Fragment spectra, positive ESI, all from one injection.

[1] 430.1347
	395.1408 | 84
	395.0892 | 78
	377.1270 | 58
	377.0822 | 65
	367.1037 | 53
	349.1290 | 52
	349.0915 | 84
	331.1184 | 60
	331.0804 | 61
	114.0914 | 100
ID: Ion formula C18H24NO11+; adduct and structure open. Confidence 0.98. tR 2.7 min.
Peak formulas, by exact mass: 367.1037 C17H19O9+ loss of CH5NO2 | 349.0915 C17H17O8+ loss of CH7NO3 | 331.0804 C17H15O7+ loss of CH9NO4

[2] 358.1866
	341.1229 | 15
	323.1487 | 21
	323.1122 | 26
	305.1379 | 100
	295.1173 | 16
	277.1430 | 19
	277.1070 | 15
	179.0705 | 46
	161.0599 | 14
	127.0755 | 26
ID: Likely formula C17H24O7 ([M+NH4]+, ion C17H28NO7+). Confidence 0.90. tR 4.7 min.
Peak formulas, by exact mass: 323.1487 C17H23O6+ loss of H2O + NH3 | 305.1379 C17H21O5+ loss of 2 H2O + NH3 | 295.1173 C15H19O6+ loss of C2H9NO | 277.1430 C16H21O4+ loss of CH7NO3 | 277.1070 C15H17O5+ loss of C2H11NO2 | 179.0705 C10H11O3+ | 161.0599 C10H9O2+ | 127.0755 C7H11O2+

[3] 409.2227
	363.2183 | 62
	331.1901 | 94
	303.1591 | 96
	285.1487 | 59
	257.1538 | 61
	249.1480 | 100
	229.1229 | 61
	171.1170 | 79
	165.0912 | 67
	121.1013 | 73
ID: Likely formula C22H32O7 ([M+H]+, ion C22H33O7+). Confidence 0.85. tR 9.6 min.
Peak formulas, by exact mass: 363.2183 C21H31O5+ loss of CH2O2 | 331.1901 C20H27O4+ loss of C2H6O3 | 303.1591 C18H23O4+ | 257.1538 C17H21O2+ | 249.1480 C15H21O3+ | 229.1229 C15H17O2+ | 171.1170 C13H15+ | 165.0912 C10H13O2+ | 121.1013 C9H13+

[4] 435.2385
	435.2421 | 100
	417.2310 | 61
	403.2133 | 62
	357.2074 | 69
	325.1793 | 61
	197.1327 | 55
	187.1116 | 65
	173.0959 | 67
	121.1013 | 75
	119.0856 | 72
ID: Best ion formula, uncertain: C24H35O7+. Confidence 0.87. tR 9.7 min.
Peak formulas, by exact mass: 435.2421 C24H35O7+ precursor | 403.2133 C23H31O6+ loss of CH4O | 357.2074 C22H29O4+ loss of C2H6O3 | 325.1793 C21H25O3+ | 197.1327 C15H17+ | 187.1116 C13H15O+ | 173.0959 C12H13O+ | 121.1013 C9H13+ | 119.0856 C9H11+

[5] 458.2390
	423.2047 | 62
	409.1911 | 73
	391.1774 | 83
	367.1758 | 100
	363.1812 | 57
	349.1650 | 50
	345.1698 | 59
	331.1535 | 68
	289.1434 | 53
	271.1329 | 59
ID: Likely formula C22H32O9 ([M+NH4]+, ion C22H36NO9+). Confidence 0.94. tR 8.2 min.
Peak formulas, by exact mass: 367.1758 C19H27O7+ loss of C3H9NO2 | 363.1812 C20H27O6+ loss of C2H9NO3 | 349.1650 C19H25O6+ | 345.1698 C20H25O5+ | 331.1535 C19H23O5+

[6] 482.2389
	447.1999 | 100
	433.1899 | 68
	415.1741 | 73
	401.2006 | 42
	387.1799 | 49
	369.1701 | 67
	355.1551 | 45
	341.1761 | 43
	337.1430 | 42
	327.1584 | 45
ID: Likely formula C24H32O9 ([M+NH4]+, ion C24H36NO9+). Confidence 0.94. tR 7.9 min.
Peak formulas, by exact mass: 447.1999 C24H31O8+ loss of H2O + NH3 | 415.1741 C23H27O7+ loss of CH9NO2 | 387.1799 C22H27O6+ loss of C2H9NO3 | 369.1701 C22H25O5+ | 355.1551 C21H23O5+ | 341.1761 C21H25O4+ | 337.1430 C21H21O4+

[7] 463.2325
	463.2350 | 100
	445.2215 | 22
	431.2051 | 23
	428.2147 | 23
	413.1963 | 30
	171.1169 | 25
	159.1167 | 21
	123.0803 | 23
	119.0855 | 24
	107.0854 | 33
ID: Ion formula C25H35O8+; adduct and structure open. Confidence 0.96. tR 9.5 min.
Peak formulas, by exact mass: 463.2350 C25H35O8+ precursor | 445.2215 C25H33O7+ loss of H2O | 431.2051 C24H31O7+ loss of CH4O | 413.1963 C24H29O6+ loss of CH6O2 | 171.1169 C13H15+ | 159.1167 C12H15+ | 123.0803 C8H11O+ | 119.0855 C9H11+ | 107.0854 C8H11+

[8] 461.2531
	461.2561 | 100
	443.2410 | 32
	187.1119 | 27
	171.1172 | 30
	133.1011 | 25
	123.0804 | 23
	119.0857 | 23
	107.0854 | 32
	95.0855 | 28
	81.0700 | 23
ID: Ion formula C26H37O7+; adduct and structure open. Confidence 0.97. tR 9.8 min.
Peak formulas, by exact mass: 461.2561 C26H37O7+ precursor | 443.2410 C26H35O6+ loss of H2O | 187.1119 C13H15O+ | 171.1172 C13H15+ | 133.1011 C10H13+ | 123.0804 C8H11O+ | 119.0857 C9H11+ | 107.0854 C8H11+ | 95.0855 C7H11+ | 81.0700 C6H9+

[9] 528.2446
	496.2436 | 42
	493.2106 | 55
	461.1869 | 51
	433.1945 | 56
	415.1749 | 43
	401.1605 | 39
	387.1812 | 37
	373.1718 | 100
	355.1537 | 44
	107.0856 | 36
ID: Ion formula C25H38NO11+; adduct and structure open. Confidence 0.90. tR 7.1 min.
Peak formulas, by exact mass: 433.1945 C19H31NO10+• | 415.1749 C23H27O7+ | 401.1605 C22H25O7+ | 387.1812 C22H27O6+ | 373.1718 C14H29O11+ | 107.0856 C8H11+

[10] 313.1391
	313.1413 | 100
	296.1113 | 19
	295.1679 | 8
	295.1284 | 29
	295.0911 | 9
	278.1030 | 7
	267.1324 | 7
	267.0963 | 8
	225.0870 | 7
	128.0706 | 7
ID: Ion formula C14H21N2O6+; adduct and structure open. Confidence 0.99. tR 2.1 min.
Peak formulas, by exact mass: 313.1413 C14H21N2O6+ precursor | 295.1284 C14H19N2O5+ loss of H2O | 278.1030 C14H16NO5+ loss of H2O + NH3 | 225.0870 C10H13N2O4+ loss of C4H8O2 | 128.0706 C6H10NO2+

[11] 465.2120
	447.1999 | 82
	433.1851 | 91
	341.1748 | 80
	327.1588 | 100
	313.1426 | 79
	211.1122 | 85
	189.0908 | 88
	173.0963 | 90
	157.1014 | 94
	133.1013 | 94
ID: Best ion formula, uncertain: C24H33O9+. Confidence 0.81. tR 8.0 min.
Peak formulas, by exact mass: 447.1999 C24H31O8+ loss of H2O | 433.1851 C23H29O8+ loss of CH4O | 341.1748 C21H25O4+ | 327.1588 C20H23O4+ | 313.1426 C19H21O4+ | 211.1122 C15H15O+ | 189.0908 C12H13O2+ | 173.0963 C12H13O+ | 157.1014 C12H13+ | 133.1013 C10H13+

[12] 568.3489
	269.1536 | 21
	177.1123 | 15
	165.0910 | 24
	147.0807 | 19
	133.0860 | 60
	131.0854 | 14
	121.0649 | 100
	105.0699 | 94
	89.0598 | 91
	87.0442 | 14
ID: Ion formula C30H50NO9+; adduct and structure open. Confidence 0.92. tR 9.7 min.
Peak formulas, by exact mass: 269.1536 C18H21O2+ | 177.1123 C8H17O4+ | 165.0910 C10H13O2+ | 147.0807 C10H11O+ | 133.0860 C6H13O3+ | 131.0854 C10H11+ | 121.0649 C8H9O+ | 105.0699 C8H9+ | 89.0598 C4H9O2+ | 87.0442 C4H7O2+

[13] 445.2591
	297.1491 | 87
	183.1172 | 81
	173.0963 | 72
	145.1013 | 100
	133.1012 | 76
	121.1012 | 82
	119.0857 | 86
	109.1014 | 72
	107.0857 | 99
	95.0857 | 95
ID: Ion formula C26H37O6+; adduct and structure open. Confidence 0.97. tR 9.7 min.
Peak formulas, by exact mass: 297.1491 C19H21O3+ | 183.1172 C14H15+ | 173.0963 C12H13O+ | 145.1013 C11H13+ | 133.1012 C10H13+ | 121.1012 C9H13+ | 119.0857 C9H11+ | 109.1014 C8H13+ | 107.0857 C8H11+ | 95.0857 C7H11+

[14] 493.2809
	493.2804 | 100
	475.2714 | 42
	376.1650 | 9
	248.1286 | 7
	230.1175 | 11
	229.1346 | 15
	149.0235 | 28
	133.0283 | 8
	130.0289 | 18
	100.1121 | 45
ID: Ion formula C28H37N4O4+; adduct and structure open. Likely class: Benzene and substituted derivatives. Confidence 0.96. tR 6.8 min.
Peak formulas, by exact mass: 493.2804 C28H37N4O4+ precursor | 475.2714 C28H35N4O3+ loss of H2O | 376.1650 C22H22N3O3+ | 248.1286 C14H18NO3+ | 230.1175 C14H16NO2+ | 229.1346 C14H17N2O+ | 149.0235 C8H5O3+ | 133.0283 C8H5O2+ | 100.1121 C6H14N+

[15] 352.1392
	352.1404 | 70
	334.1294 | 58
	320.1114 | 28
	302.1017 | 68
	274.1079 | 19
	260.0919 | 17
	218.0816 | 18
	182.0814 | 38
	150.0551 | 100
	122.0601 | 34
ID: Ion formula C17H22NO7+; adduct and structure open. Confidence 1.00. tR 3.6 min.
Peak formulas, by exact mass: 352.1404 C17H22NO7+ precursor | 334.1294 C17H20NO6+ loss of H2O | 302.1017 C16H16NO5+ loss of CH6O2 | 274.1079 C15H16NO4+ loss of C2H6O3 | 260.0919 C14H14NO4+ loss of C3H8O3 | 218.0816 C12H12NO3+ | 182.0814 C9H12NO3+ | 150.0551 C8H8NO2+ | 122.0601 C7H8NO+

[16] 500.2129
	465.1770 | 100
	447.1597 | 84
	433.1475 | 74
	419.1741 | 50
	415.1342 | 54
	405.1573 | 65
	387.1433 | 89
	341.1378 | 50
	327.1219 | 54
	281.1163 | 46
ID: Likely formula C23H30O11 ([M+NH4]+, ion C23H34NO11+). Confidence 0.96. tR 5.7 min.
Peak formulas, by exact mass: 465.1770 C23H29O10+ loss of H2O + NH3 | 433.1475 C22H25O9+ loss of CH9NO2 | 387.1433 C21H23O7+ | 341.1378 C20H21O5+

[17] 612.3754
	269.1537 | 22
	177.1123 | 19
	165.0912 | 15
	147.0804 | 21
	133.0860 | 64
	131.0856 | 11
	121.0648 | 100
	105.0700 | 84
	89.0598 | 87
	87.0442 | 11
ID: Likely formula C32H50O10 ([M+NH4]+, ion C32H54NO10+). Confidence 0.90. tR 9.7 min.
Peak formulas, by exact mass: 269.1537 C18H21O2+ | 177.1123 C8H17O4+ | 165.0912 C10H13O2+ | 147.0804 C10H11O+ | 133.0860 C6H13O3+ | 131.0856 C10H11+ | 121.0648 C8H9O+ | 105.0700 C8H9+ | 89.0598 C4H9O2+ | 87.0442 C4H7O2+
Chance of each structure for C32H50O10 [M+NH4]+: CC(c1ccccc1)c1ccc(OCCOCCOCCOCCOCCOCCOCCOCCOCCO)cc1 (in silico): 0.09 | OCCOCCOCCOCCOCCOCCOCCOCCOCCOc1ccccc1CCc1ccccc1 (in silico): 0.03 | something else: 0.88

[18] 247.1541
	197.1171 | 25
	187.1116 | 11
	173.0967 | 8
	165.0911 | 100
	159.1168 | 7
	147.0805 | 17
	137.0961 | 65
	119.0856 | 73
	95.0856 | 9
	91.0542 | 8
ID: Likely formula C12H22O5 ([M+H]+, ion C12H23O5+). Confidence 0.99. tR 7.1 min.
Peak formulas, by exact mass: 197.1171 C11H17O3+ loss of CH6O2 | 165.0911 C10H13O2+ loss of C2H10O3 | 147.0805 C10H11O+ | 137.0961 C9H13O+ | 119.0856 C9H11+ | 95.0856 C7H11+ | 91.0542 C7H7+

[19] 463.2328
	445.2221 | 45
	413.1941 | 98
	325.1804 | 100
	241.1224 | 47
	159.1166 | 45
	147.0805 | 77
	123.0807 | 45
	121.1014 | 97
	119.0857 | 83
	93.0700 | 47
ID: Ion formula C25H35O8+; adduct and structure open. Confidence 0.98. tR 8.9 min.
Peak formulas, by exact mass: 445.2221 C25H33O7+ loss of H2O | 325.1804 C21H25O3+ | 241.1224 C16H17O2+ | 159.1166 C12H15+ | 147.0805 C10H11O+ | 123.0807 C8H11O+ | 121.1014 C9H13+ | 119.0857 C9H11+ | 93.0700 C7H9+

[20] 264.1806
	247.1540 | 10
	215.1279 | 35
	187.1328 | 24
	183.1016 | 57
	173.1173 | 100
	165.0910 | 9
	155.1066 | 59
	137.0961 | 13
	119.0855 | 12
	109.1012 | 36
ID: Likely formula C12H22O5 ([M+NH4]+, ion C12H26NO5+). Confidence 0.98. tR 7.7 min.
Peak formulas, by exact mass: 247.1540 C12H23O5+ loss of NH3 | 215.1279 C11H19O4+ loss of CH7NO | 187.1328 C10H19O3+ loss of C2H7NO2 | 183.1016 C10H15O3+ loss of C2H11NO2 | 173.1173 C9H17O3+ loss of C3H9NO2 | 165.0910 C10H13O2+ loss of C2H13NO3 | 155.1066 C9H15O2+ | 137.0961 C9H13O+ | 119.0855 C9H11+ | 109.1012 C8H13+
Chance of each structure for C12H22O5 [M+NH4]+: dimethyl 2-hydroxydecanedioate, COC(=O)CCCCCCCC(O)C(=O)OC: 0.45 | dimethyl 2-methoxynonanedioate, COC(=O)CCCCCCC(OC)C(=O)OC: 0.04 | something else: 0.51

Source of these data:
Source given for the study: environmental samples
MS platform: Q Exactive
Preparation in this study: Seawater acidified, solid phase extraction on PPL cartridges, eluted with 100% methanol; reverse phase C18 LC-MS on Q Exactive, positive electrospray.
Extract: solid phase extraction (PPL), methanol
Material: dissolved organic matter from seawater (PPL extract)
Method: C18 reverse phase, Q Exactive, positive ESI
Study: Lab ETNP 2017 and 2018
